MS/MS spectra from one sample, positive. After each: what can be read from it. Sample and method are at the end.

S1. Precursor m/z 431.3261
84.0808 ... 100 <C5H10N+>; 129.1021 ... 49 <C6H13N2O+>; 130.0861 ... 44 <C6H12NO2+>; 431.3262 ... 33 <C26H43N2O3+ precursor>; 147.1126 ... 23 <C6H15N2O2+>; 93.0698 ... 6 <C7H9+>; 131.0850 ... 6 <C10H11+>; 91.0541 ... 5 <C7H7+>; 67.0545 ... 5; 81.0700 ... 5 <C6H9+>; 119.0854 ... 5 <C9H11+>; 105.0698 ... 5 <C8H9+>; 79.0543 ... 5 <C6H7+>; 95.0854 ... 5 <C7H11+>
Annotation: FA 20:5 amide of lysine, C26H42N2O3, [M+H]+ (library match). The chain is known only by its carbons and double bonds. Class: N-acyl amide. Elutes at 3.8 min.

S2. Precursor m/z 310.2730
81.0700 ... 100 <C6H9+>; 86.0601 ... 52 <C4H8NO+>; 292.2627 ... 49 <C19H34NO+ (H2O lost)>; 95.0854 ... 47 <C7H11+>; 109.1011 ... 22 <C8H13+>; 67.0545 ... 18 <C5H7+>; 60.0448 ... 17 <C2H6NO+>; 93.0698 ... 15 <C7H9+>; 121.1011 ... 14 <C9H13+>; 123.1167 ... 14 <C9H15+>; 145.1011 ... 13 <C11H13+>; 107.0854 ... 13 <C8H11+>; 179.1791 ... 12 <C13H23+>; 135.1167 ... 12 <C10H15+>
Annotation: Ion formula C19H36NO2+; adduct and structure open. Elutes at 3.9 min.

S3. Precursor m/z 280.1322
105.0698 ... 100 <C8H9+>; 280.1324 ... 62 <C18H18NO2+ precursor>; 131.0491 ... 22 <C9H7O+>; 262.1221 ... 15 <C18H16NO+ (H2O lost)>; 188.0704 ... 4; 103.0541 ... 3; 106.0732 ... 3; 176.0709 ... 3; 79.0544 ... 2
Annotation: Tentative composition C18H18NO2+. Elutes at 3.8 min.

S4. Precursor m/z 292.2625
292.2627 ... 100 <C19H34NO+ precursor>; 86.0601 ... 58 <C4H8NO+>; 81.0700 ... 44 <C6H9+>; 105.0698 ... 44 <C8H9+>; 95.0854 ... 31 <C7H11+>; 107.0854 ... 22 <C8H11+>; 93.0698 ... 21 <C7H9+>; 60.0448 ... 17 <C2H6NO+>; 79.0543 ... 15 <C6H7+>; 121.1011 ... 15 <C9H13+>; 135.1166 ... 14 <C10H15+>; 67.0546 ... 14 <C5H7+>; 131.0856 ... 14 <C10H11+>; 274.2526 ... 13 <C19H32N+ (H2O lost)>
Annotation: Ion formula C19H34NO+; adduct and structure open. Possibly an in-source product of S2. Elutes at 3.9 min.

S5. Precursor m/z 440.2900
110.0712 ... 100 <C5H8N3+>; 156.0767 ... 78 <C6H10N3O2+>; 440.2900 ... 23 <C26H38N3O3+ precursor>; 394.2847 ... 5 <C25H36N3O+ (CH2O2 lost)>; 95.0603 ... 5 <C5H7N2+>
Annotation: C26H38N3O3+; most likely C26H37N3O3 as [M+H]+. No structure assigned. Likely class: Carboxylic acids and derivatives. Elutes at 3.8 min.

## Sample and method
Source given for the study: environmental samples
Instrument: Q Exactive
Preparation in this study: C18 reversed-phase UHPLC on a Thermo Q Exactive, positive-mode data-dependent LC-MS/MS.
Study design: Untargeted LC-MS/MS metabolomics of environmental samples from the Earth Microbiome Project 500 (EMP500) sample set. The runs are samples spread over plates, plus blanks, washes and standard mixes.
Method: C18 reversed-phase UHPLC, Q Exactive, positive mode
Dataset: EMP 500 Metabolomics
Keywords: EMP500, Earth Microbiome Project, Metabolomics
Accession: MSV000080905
